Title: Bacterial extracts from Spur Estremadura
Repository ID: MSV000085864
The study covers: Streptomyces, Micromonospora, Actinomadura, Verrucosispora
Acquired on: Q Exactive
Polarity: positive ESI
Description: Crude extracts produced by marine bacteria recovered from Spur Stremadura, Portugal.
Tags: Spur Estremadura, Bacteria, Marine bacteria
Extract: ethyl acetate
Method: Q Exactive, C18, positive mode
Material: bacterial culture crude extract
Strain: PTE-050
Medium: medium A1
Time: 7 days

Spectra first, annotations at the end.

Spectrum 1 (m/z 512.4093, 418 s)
85.1017 (I=19) = C6H13+
87.0447 (I=8) = C4H7O2+
89.0602 (I=100)
97.1015 (I=5) = C7H13+
117.0911 (I=8) = C6H13O2+
133.0860 (I=61)
177.1122 (I=18)
257.2478 (I=8) = C16H33O2+
327.2009 (I=10)
495.3893 (I=18)
Spectrum 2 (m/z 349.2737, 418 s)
141.0543 (I=7) = C7H9O3+
153.0545 (I=18) = C8H9O3+
223.1334 (I=9) = C13H19O3+
237.1482 (I=14) = C14H21O3+
251.1642 (I=15) = C15H23O3+ loss of C7H14
265.1798 (I=17) = C16H25O3+ loss of C6H12
279.1957 (I=18) = C17H27O3+ loss of C5H10
293.2108 (I=18) = C18H29O3+ loss of C4H8
307.2271 (I=7) = C19H31O3+ loss of C3H6
349.2736 (I=100) = precursor
Spectrum 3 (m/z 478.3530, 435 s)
81.0704 (I=9) = C6H9+
83.0860 (I=4) = C6H11+
85.1017 (I=34) = C6H13+
97.1016 (I=3)
123.1170 (I=40) = C9H15+
127.1482 (I=6) = C9H19+
141.1274 (I=100) = C9H17O+
149.0234 (I=33) = C8H5O3+
167.0340 (I=2)
275.1639 (I=2)
Spectrum 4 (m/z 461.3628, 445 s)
85.1017 (I=100) = C6H13+
99.1172 (I=12) = C7H15+
100.9731 (I=4)
139.1706 (I=4)
149.0233 (I=100) = C8H5O3+
167.0336 (I=5) = C8H7O4+
184.2079 (I=4)
192.9417 (I=4)
192.9601 (I=5)
396.2495 (I=5)
Spectrum 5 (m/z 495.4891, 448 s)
254.2477 (I=95) = C16H32NO+
267.2793 (I=18) = C17H35N2+
282.2789 (I=100) = C18H36NO+
285.2899 (I=36) = C17H37N2O+
295.3106 (I=17) = C19H39N2+
307.9550 (I=3)
307.9866 (I=4)
308.0158 (I=3)
313.3209 (I=36) = C19H41N2O+
495.4894 (I=28) = precursor
Spectrum 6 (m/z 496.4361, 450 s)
81.0704 (I=22) = C6H9+
93.0703 (I=27) = C7H9+
95.0860 (I=18) = C7H11+
107.0859 (I=36) = C8H11+
123.1170 (I=32) = C9H15+
149.1325 (I=52) = C11H17+
163.1481 (I=85) = C12H19+
173.1325 (I=23) = C13H17+
191.1430 (I=100) = C13H19O+
209.1535 (I=62) = C13H21O2+
Spectrum 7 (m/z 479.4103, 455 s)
81.0705 (I=29) = C6H9+
93.0704 (I=34) = C7H9+
95.0860 (I=25) = C7H11+
107.0859 (I=38) = C8H11+
123.1170 (I=38) = C9H15+
149.1326 (I=41) = C11H17+
163.1481 (I=92) = C12H19+
173.1327 (I=22) = C13H17+
191.1430 (I=100) = C13H19O+
209.1540 (I=28) = C13H21O2+
Spectrum 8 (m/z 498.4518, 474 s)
90.9772 (I=14)
95.0859 (I=30) = C7H11+
109.1014 (I=17) = C8H13+
119.0859 (I=18) = C9H11+
133.1012 (I=20) = C10H13+
135.1173 (I=16) = C10H15+
137.0958 (I=17) = C9H13O+
151.1480 (I=19) = C11H19+
175.1481 (I=100) = C13H19+
193.1588 (I=95) = C13H21O+
Spectrum 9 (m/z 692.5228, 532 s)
81.0704 (I=15) = C6H9+
83.0861 (I=10) = C6H11+
85.1017 (I=7) = C6H13+
95.0860 (I=23) = C7H11+
97.1015 (I=9) = C7H13+
109.1016 (I=14) = C8H13+
123.1169 (I=7) = C9H15+
216.9229 (I=6)
226.9510 (I=10)
551.5035 (I=100) = C35H67O4+
Spectrum 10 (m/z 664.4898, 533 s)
81.0705 (I=14) = C6H9+
83.0861 (I=9) = C6H11+
95.0859 (I=16) = C7H11+
97.1015 (I=5) = C7H13+
109.1015 (I=10) = C8H13+
111.1171 (I=6) = C8H15+
123.1169 (I=8) = C9H15+
137.1327 (I=5) = C10H17+
268.2635 (I=6) = C17H34NO+
523.4720 (I=100) = C33H63O4+
Spectrum 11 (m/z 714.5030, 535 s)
81.0704 (I=9) = C6H9+
83.0861 (I=7) = C6H11+
95.0859 (I=13) = C7H11+
109.1016 (I=8) = C8H13+
120.9664 (I=81)
164.0083 (I=100) = C2H8NNaO4P+
551.5033 (I=27)
573.4854 (I=33) = C35H66NaO4+
671.4630 (I=21) = C35H69NaO8P+ loss of C2H5N
714.5029 (I=35) = precursor
Spectrum 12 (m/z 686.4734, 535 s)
81.0705 (I=11) = C6H9+
95.0860 (I=12) = C7H11+
109.1016 (I=10) = C8H13+
120.9663 (I=84)
164.0083 (I=100) = C2H8NNaO4P+
401.2047 (I=8)
523.4719 (I=35)
545.4554 (I=34) = C33H62NaO4+
643.4301 (I=26) = C33H65NaO8P+ loss of C2H5N
686.4723 (I=38) = precursor
Spectrum 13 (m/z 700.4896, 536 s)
81.0704 (I=8) = C6H9+
83.0861 (I=7) = C6H11+
95.0859 (I=10) = C7H11+
109.1016 (I=8) = C8H13+
120.9663 (I=79)
164.0083 (I=100) = C2H8NNaO4P+
537.4870 (I=32)
559.4703 (I=37) = C34H64NaO4+
657.4431 (I=19)
700.4879 (I=32) = precursor
Spectrum 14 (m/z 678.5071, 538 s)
81.0704 (I=14) = C6H9+
83.0864 (I=8) = C6H11+
85.1020 (I=8) = C6H13+
95.0860 (I=21) = C7H11+
97.1020 (I=8) = C7H13+
109.1017 (I=13) = C8H13+
111.1176 (I=4)
123.1172 (I=5) = C9H15+
268.2626 (I=5)
537.4876 (I=100) = C34H65O4+

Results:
1 (512.4093): Formula C33H50O3 ([M+NH4]+), rings plus double bonds: 9. No structure assigned.
2 (349.2737): Composition C22H37O3+; not identified further.
3 (478.3530): Ion formula probably C28H48NO5+.
4 (461.3628): Ion C29H49O4+, likely [M+H]+ of C29H48O4; structure open. Confidence 0.95.
5 (495.4891): Ion C31H63N2O2+, likely [M+H]+ of C31H62N2O2; structure open. Class: Fatty Acyls. Confidence 0.90.
Chance of each structure for C31H62N2O2 [M+H]+: 0.16 CCCCCCCCCCCCCC(=O)N(C)CCCN(C)C(=O)CCCCCCCCCCC (in silico); 0.84 not listed
6 (496.4361): Composition C30H58NO4+; not identified further. Confidence 0.95.
7 (479.4103): Composition C30H55O4+; not identified further. This ion alone may not settle the call.
8 (498.4518): Ion C30H60NO4+, likely [M+NH4]+ of C30H56O4; structure open.
9 (692.5228): PE 32:0, C37H74NO8P, [M+H]+; phosphatidylethanolamine by its class-specific fragments. Only the total of carbons and double bonds is known.
10 (664.4898): [M+H]+ of PE 30:0, C35H70NO8P (rule-based lipid annotation).
11 (714.5030): Ion C37H74NNaO8P+, likely [M+Na]+ of C37H74NO8P; structure open. Class: Glycerophospholipids. Confidence 0.97.
12 (686.4734): Ion C35H70NNaO8P+, likely [M+Na]+ of C35H70NO8P; structure open. Class: Glycerophospholipids.
13 (700.4896): Ion C36H72NNaO8P+, likely [M+Na]+ of C36H72NO8P; structure open. Class: Glycerophospholipids.
14 (678.5071): Level 3: PE 31:0 | C36H72NO8P | [M+H]+. Only the total of carbons and double bonds is known.
